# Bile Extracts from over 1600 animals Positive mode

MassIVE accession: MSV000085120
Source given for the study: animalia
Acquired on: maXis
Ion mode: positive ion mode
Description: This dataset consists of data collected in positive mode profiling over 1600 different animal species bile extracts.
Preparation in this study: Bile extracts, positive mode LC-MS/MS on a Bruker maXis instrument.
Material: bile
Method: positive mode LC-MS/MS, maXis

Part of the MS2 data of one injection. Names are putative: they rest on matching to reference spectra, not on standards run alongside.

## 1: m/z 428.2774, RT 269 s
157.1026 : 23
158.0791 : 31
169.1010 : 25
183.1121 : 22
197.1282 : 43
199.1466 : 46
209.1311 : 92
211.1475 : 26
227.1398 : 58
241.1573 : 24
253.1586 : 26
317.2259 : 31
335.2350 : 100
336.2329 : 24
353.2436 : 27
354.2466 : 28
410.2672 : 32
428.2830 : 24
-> The ion is C26H38NO4+. Estimated probability 0.99.
Peak formulas, by exact mass: m/z 428.2830 C26H38NO4+ precursor | m/z 410.2672 C26H36NO3+ | m/z 353.2436 C24H33O2+ | m/z 336.2329 C23H30NO+ | m/z 335.2350 C24H31O+ | m/z 317.2259 C24H29+ | m/z 253.1586 C18H21O+ | m/z 241.1573 C17H21O+ | m/z 227.1398 C16H19O+ | m/z 211.1475 C16H19+ | m/z 209.1311 C16H17+ | m/z 199.1466 C15H19+ | m/z 169.1010 C13H13+ | m/z 158.0791 C7H12NO3+ | m/z 157.1026 C12H13+

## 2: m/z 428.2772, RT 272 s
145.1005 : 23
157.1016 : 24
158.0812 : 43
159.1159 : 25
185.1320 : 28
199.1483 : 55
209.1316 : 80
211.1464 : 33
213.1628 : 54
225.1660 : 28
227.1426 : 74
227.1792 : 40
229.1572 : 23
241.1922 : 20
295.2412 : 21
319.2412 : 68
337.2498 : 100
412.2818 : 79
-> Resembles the [M+H-2H2O]+ spectrum of glycocholic acid (CC(CCC(=O)NCC(=O)O)C1CCC2C3C(O)CC4CC(O)CCC4(C)C3CC(O)C12C, m/z 430.2952); the precursor differs by -H2. Ion formula C26H38NO4+.
Peak formulas, by exact mass: m/z 337.2498 C24H33O+ | m/z 319.2412 C24H31+ | m/z 295.2412 C22H31+ | m/z 241.1922 C18H25+ | m/z 229.1572 C16H21O+ | m/z 227.1792 C17H23+ | m/z 227.1426 C16H19O+ | m/z 213.1628 C16H21+ | m/z 211.1464 C16H19+ | m/z 209.1316 C16H17+ | m/z 199.1483 C15H19+ | m/z 185.1320 C14H17+ | m/z 159.1159 C12H15+ | m/z 158.0812 C7H12NO3+ | m/z 157.1016 C12H13+ | m/z 145.1005 C11H13+

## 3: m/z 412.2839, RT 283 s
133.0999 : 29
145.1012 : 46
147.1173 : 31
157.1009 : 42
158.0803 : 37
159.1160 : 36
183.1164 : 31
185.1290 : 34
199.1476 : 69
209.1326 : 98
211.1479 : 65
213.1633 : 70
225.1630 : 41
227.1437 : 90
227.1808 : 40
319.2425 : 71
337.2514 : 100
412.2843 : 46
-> The ion is C26H38NO3+. Possibly formed in the source. Estimated probability 0.95.
Peak formulas, by exact mass: m/z 412.2843 C26H38NO3+ precursor | m/z 337.2514 C24H33O+ | m/z 319.2425 C24H31+ | m/z 227.1808 C17H23+ | m/z 227.1437 C16H19O+ | m/z 225.1630 C17H21+ | m/z 213.1633 C16H21+ | m/z 211.1479 C16H19+ | m/z 209.1326 C16H17+ | m/z 199.1476 C15H19+ | m/z 183.1164 C14H15+ | m/z 159.1160 C12H15+ | m/z 158.0803 C7H12NO3+ | m/z 157.1009 C12H13+ | m/z 147.1173 C11H15+ | m/z 145.1012 C11H13+ | m/z 133.0999 C10H13+

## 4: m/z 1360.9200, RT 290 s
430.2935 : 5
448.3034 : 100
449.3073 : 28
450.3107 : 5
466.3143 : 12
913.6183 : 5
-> Unknown.

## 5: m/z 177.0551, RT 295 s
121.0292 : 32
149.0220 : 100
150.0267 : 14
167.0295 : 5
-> The ion is C10H9O3+. Estimated probability 1.00.
Peak formulas, by exact mass: m/z 149.0220 C8H5O3+ | m/z 121.0292 C7H5O2+
Possible structures for C10H10O4 [M+H-H2O]+ (probability): Monoethyl phthalate, CCOC(=O)c1ccccc1C(=O)O (35%) | something else (65%)

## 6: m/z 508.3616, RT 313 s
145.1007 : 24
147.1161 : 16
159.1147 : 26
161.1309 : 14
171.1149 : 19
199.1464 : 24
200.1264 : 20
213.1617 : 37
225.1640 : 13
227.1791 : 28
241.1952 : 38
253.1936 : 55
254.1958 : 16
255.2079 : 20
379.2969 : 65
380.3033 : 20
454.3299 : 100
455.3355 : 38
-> Level 3: related to the [M+H]+ ion of Anhydroscymnol, CC(CCC1OCC1CO)C1CCC2C3C(O)CC4CC(O)CCC4(C)C3CC(O)C12C, with +C2H3NO (+57.0215 Da). So [M+H]+ of C29H49NO6. The scaffold is a hypothesis.
Peak formulas, by exact mass: m/z 454.3299 C29H44NO3+ | m/z 379.2969 C27H39O+ | m/z 255.2079 C19H27+ | m/z 253.1936 C19H25+ | m/z 227.1791 C17H23+ | m/z 225.1640 C17H21+ | m/z 213.1617 C16H21+ | m/z 199.1464 C15H19+ | m/z 171.1149 C13H15+ | m/z 161.1309 C12H17+ | m/z 159.1147 C12H15+ | m/z 147.1161 C11H15+ | m/z 145.1007 C11H13+

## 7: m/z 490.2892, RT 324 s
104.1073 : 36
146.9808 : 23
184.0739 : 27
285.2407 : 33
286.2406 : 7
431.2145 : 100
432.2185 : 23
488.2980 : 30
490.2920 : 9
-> [M+Na]+ of C22H46NO7P. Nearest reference: LPC 14:0; the fit is partial. The spectrum gives chain length, not branching or attachment site. (lysophosphatidylcholine).
Peak formulas, by exact mass: m/z 490.2920 C22H46NNaO7P+ precursor | m/z 431.2145 C19H37NaO7P+ | m/z 285.2407 C17H33O3+ | m/z 146.9808 C2H5NaO4P+ | m/z 104.1073 C5H14NO+

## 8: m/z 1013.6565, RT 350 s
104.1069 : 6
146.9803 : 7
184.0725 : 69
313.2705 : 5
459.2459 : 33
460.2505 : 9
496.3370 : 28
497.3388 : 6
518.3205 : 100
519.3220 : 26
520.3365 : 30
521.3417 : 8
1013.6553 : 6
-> The ion is C48H100N2NaO14P2+. Estimated probability 0.99.
Peak formulas, by exact mass: m/z 1013.6553 C48H100N2NaO14P2+ precursor | m/z 104.1069 C5H14NO+
